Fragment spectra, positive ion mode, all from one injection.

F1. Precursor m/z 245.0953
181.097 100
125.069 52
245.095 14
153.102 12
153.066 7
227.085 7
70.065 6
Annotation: Likely formula C10H16N2O3S ([M+H]+, ion C10H17N2O3S+). Class: Carboxylic acids and derivatives. Retention 4.2 min.
Peak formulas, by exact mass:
  m/z 245.095 precursor
  m/z 227.085 C10H15N2O2S+ (loss of H2O)
  m/z 181.097 C9H13N2O2+ (loss of CH4OS)
  m/z 153.102 C8H13N2O+ (loss of C2H4O2S)
  m/z 153.066 C7H9N2O2+ (loss of C3H8OS)
  m/z 70.065 C4H8N+
Structure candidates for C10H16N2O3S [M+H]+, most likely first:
  Cyclo(L-Pro-OMet), C[S+]([O-])CCC1NC(=O)C2CCCN2C1=O (0.38)
  other (0.62)

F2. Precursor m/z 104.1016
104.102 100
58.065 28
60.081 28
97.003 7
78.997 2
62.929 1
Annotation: Unknown. Retention 5.4 min.

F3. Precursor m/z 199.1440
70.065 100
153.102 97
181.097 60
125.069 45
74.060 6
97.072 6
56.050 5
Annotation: The ion is C10H19N2O2+. Retention 4.3 min.
Peak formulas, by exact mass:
  m/z 153.102 C8H13N2O+ (loss of C2H6O)
  m/z 74.060 C3H8NO+
  m/z 70.065 C4H8N+
  m/z 56.050 C3H6N+

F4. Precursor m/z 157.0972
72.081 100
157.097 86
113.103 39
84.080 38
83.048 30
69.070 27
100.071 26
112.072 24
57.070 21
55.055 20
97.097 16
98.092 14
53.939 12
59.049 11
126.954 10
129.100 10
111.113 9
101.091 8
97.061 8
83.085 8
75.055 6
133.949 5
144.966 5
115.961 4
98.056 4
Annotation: Likely formula C7H12N2O2 ([M+H]+, ion C7H13N2O2+). Retention 4.0 min.
Peak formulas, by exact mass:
  m/z 157.097 precursor
  m/z 84.080 C5H10N+ (loss of C2H3NO2)
  m/z 83.085 C6H11+ (loss of CH2N2O2)
  m/z 83.048 C5H7O+ (loss of C2H6N2O)
  m/z 75.055 C2H7N2O+ (loss of C5H6O)
  m/z 72.081 C4H10N+ (loss of C3H3NO2)
  m/z 69.070 C5H9+ (loss of C2H4N2O2)
  m/z 59.049 C3H7O+ (loss of C4H6N2O)
  m/z 57.070 C4H9+
  m/z 55.055 C4H7+

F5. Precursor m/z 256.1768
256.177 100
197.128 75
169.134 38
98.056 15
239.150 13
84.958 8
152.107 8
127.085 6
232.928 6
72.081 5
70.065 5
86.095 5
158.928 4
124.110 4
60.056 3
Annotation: Likely formula C11H21N5O2 ([M+H]+, ion C11H22N5O2+). Class: Carboxylic acids and derivatives. Retention 5.3 min.
Peak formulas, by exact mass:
  m/z 256.177 precursor
  m/z 239.150 C11H19N4O2+ (loss of NH3)
  m/z 197.128 C10H17N2O2+ (loss of CH5N3)
  m/z 169.134 C9H17N2O+ (loss of C2H5N3O)
  m/z 152.107 C9H14NO+
  m/z 86.095 C5H12N+
  m/z 72.081 C4H10N+
  m/z 70.065 C4H8N+
Structure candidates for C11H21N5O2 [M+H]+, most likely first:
  CC(C)C1NC(=O)C(CCCNC(=N)N)NC1=O (in silico) (0.20)
  other (0.80)

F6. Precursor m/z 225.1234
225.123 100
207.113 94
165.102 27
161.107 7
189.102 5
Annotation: Likely formula C11H16N2O3 ([M+H]+, ion C11H17N2O3+). Retention 4.3 min.
Peak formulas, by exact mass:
  m/z 225.123 precursor
  m/z 207.113 C11H15N2O2+ (loss of H2O)
  m/z 189.102 C11H13N2O+ (loss of 2 H2O)
  m/z 165.102 C9H13N2O+ (loss of C2H4O2)
  m/z 161.107 C10H13N2+ (loss of CH2O2 + H2O)

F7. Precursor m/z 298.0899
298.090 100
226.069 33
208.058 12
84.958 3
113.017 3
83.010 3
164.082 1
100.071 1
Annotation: Likely formula C11H17NO7 ([M+Na]+, ion C11H17NNaO7+). Retention 4.7 min.
Peak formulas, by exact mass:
  m/z 298.090 precursor
  m/z 226.069 C8H13NNaO5+ (loss of C3H4O2)
  m/z 208.058 C8H11NNaO4+ (loss of C3H6O3)
  m/z 83.010 C2H4NaO2+
Structure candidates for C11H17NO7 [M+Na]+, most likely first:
  CC(O)=NC1C2OCC(O2)C(O)C1OC(C)C(=O)O (0.35)
  CC(=O)NC1C2COC(O2)C(O)C1OC(C)C(=O)O (0.05)
  other (0.60)

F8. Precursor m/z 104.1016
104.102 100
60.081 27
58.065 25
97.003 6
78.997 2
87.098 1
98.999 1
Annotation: No annotation. Retention 4.6 min.

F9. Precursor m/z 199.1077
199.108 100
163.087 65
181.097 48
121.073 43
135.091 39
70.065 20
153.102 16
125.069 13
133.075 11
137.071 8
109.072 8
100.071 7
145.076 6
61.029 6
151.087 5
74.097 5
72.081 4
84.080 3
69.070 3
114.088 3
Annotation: Likely formula C9H14N2O3 ([M+H]+, ion C9H15N2O3+). Class: Diazines. Retention 5.1 min.
Peak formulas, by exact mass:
  m/z 199.108 precursor
  m/z 181.097 C9H13N2O2+ (loss of H2O)
  m/z 163.087 C9H11N2O+ (loss of 2 H2O)
  m/z 153.102 C8H13N2O+ (loss of CH2O2)
  m/z 151.087 C8H11N2O+ (loss of CH4O2)
  m/z 145.076 C9H9N2+ (loss of 3 H2O)
  m/z 137.071 C7H9N2O+ (loss of C2H6O2)
  m/z 135.091 C8H11N2+ (loss of CH2O2 + H2O)
  m/z 133.075 C8H9N2+ (loss of CH6O3)
  m/z 84.080 C5H10N+
  m/z 74.097 C4H12N+
  m/z 72.081 C4H10N+
  m/z 70.065 C4H8N+
  m/z 69.070 C5H9+
  m/z 61.029 C2H5O2+
Structure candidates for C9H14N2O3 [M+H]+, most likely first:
  2-Methyl-3-(2',3',4'-trihydroxybutyl)pyrazine, Cc1nccnc1CC(O)C(O)CO (0.14)
  4-(6-methylpyrazin-2-yl)butane-1,2,3-triol, Cc1cncc(CC(O)C(O)CO)n1 (0.14)
  other (0.72)

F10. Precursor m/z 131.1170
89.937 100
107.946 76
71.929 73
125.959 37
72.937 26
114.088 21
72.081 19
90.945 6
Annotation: No confident match or formula. Retention 5.1 min.

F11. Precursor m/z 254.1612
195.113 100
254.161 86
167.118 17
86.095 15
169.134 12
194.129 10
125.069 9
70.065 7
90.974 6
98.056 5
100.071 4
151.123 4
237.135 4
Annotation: Likely formula C11H19N5O2 ([M+H]+, ion C11H20N5O2+). Retention 4.9 min.
Peak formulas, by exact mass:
  m/z 254.161 precursor
  m/z 237.135 C11H17N4O2+ (loss of NH3)
  m/z 195.113 C10H15N2O2+ (loss of CH5N3)
  m/z 194.129 C10H16N3O+ (loss of CH4N2O)
  m/z 169.134 C9H17N2O+ (loss of C2H3N3O)
  m/z 167.118 C9H15N2O+ (loss of C2H5N3O)
  m/z 151.123 C9H15N2+
  m/z 86.095 C5H12N+
  m/z 70.065 C4H8N+
Structure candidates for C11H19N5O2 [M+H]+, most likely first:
  Verpacamide A, NC(N)=NCCCC1NC(=O)C2CCCN2C1=O (0.42)
  other (0.58)

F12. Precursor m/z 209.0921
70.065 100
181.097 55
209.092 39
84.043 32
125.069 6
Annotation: The ion is C10H13N2O3+. Retention 4.7 min.
Peak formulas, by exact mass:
  m/z 209.092 precursor
  m/z 181.097 C9H13N2O2+ (loss of CO)
  m/z 84.043 C4H6NO+
  m/z 70.065 C4H8N+
Structure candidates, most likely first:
  1,7-diazatricyclo[7.3.0.03,7]dodecane-2,6,8-trione, O=C1C2CCC(=O)N2C(=O)C2CCCN12 as [M+H]+ (0.21)
  Cyclo(Pro-Glu), O=C(O)CCC1NC(=O)C2CCCN2C1=O as [M+H-H2O]+ (0.10)
  PyroGlu-Pro, O=C1CCC(C(=O)N2CCCC2C(=O)O)N1 as [M+H-H2O]+ (0.06)
  other (0.63)

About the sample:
Organism: Caenorhabditis elegans
Mass spectrometer: Q Exactive HF
Study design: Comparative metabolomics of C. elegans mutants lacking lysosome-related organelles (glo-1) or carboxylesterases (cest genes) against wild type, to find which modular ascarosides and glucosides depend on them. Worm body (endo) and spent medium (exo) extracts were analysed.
Genotype: cest-33 mutant
Material: spent medium (exo-metabolome)
Method: positive ion mode
Study: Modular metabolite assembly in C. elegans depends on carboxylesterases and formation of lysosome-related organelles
